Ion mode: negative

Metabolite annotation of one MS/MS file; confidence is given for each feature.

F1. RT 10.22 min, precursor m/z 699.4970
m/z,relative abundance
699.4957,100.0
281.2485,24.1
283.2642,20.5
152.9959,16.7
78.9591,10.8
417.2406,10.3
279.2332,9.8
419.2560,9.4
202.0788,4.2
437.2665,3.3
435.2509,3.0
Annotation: phosphatidic acid; PA 36:2; C39H73O8P; [M-H]-.
Peaks: m/z 78.9591 O3P-; m/z 152.9959 C3H6O5P-; m/z 279.2332 C18H31O2-; m/z 281.2485 C18H33O2-; m/z 283.2642 C18H35O2-; m/z 417.2406 C21H38O6P-; m/z 419.2560 C21H40O6P-; m/z 435.2509 C21H40O7P-; m/z 437.2665 C21H42O7P-; m/z 699.4957 C39H72O8P- (precursor)

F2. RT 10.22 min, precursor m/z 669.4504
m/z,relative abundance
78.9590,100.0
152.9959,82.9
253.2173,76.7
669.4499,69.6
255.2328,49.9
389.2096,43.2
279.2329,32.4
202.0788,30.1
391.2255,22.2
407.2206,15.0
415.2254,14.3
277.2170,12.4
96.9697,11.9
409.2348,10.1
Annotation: PA 34:3, C37H67O8P, [M-H]-; phosphatidic acid by its class-specific fragments. Only the total of carbons and double bonds is known.
Peaks: m/z 78.9590 O3P-; m/z 96.9697 H2O4P-; m/z 152.9959 C3H6O5P-; m/z 253.2173 C16H29O2-; m/z 255.2328 C16H31O2-; m/z 277.2170 C18H29O2-; m/z 279.2329 C18H31O2-; m/z 389.2096 C19H34O6P-; m/z 391.2255 C19H36O6P-; m/z 407.2206 C19H36O7P-; m/z 415.2254 C21H36O6P-; m/z 669.4499 C37H66O8P- (precursor)

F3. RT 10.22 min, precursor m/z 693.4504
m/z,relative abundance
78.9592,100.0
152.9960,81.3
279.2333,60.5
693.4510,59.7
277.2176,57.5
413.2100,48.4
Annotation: Head-group and chain ions give phosphatidic acid: PA 18:2_18:3, C39H67O8P, [M-H]-.
Peaks: m/z 78.9592 O3P-; m/z 152.9960 C3H6O5P-; m/z 277.2176 C18H29O2-; m/z 279.2333 C18H31O2-; m/z 413.2100 C21H34O6P-; m/z 693.4510 C39H66O8P- (precursor)

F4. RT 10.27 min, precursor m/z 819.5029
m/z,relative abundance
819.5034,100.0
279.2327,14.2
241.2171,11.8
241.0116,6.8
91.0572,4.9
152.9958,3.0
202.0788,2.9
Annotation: PI 15:0_18:2, C42H77O13P, [M-H]-; phosphatidylinositol by its class-specific fragments. Chain lengths come from the fragments; sn-positions and double-bond positions are open.
Peaks: m/z 152.9958 C3H6O5P-; m/z 241.0116 C6H10O8P-; m/z 241.2171 C15H29O2-; m/z 279.2327 C18H31O2-; m/z 819.5034 C42H76O13P- (precursor)

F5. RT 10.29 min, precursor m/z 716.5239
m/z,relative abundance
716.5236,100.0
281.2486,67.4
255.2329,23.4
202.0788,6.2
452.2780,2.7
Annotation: phosphatidylethanolamine; PE 16:0_18:1; C39H76NO8P; [M-H]-. Chain lengths come from the fragments; sn-positions and double-bond positions are open.
Peaks: m/z 255.2329 C16H31O2-; m/z 281.2486 C18H33O2-; m/z 452.2780 C21H43NO7P-; m/z 716.5236 C39H75NO8P- (precursor)

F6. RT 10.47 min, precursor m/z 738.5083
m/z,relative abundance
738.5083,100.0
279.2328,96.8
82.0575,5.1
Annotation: phosphatidylethanolamine; PE 18:2_18:2; C41H74NO8P; [M-H]-.
Peaks: m/z 279.2328 C18H31O2-; m/z 738.5083 C41H73NO8P- (precursor)

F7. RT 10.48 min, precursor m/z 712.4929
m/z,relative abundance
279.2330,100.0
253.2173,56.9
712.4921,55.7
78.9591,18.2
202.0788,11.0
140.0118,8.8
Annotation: PE 16:1_18:2, C39H72NO8P, [M-H]-; phosphatidylethanolamine by its class-specific fragments.
Peaks: m/z 78.9591 O3P-; m/z 140.0118 C2H7NO4P-; m/z 253.2173 C16H29O2-; m/z 279.2330 C18H31O2-; m/z 712.4921 C39H71NO8P- (precursor)
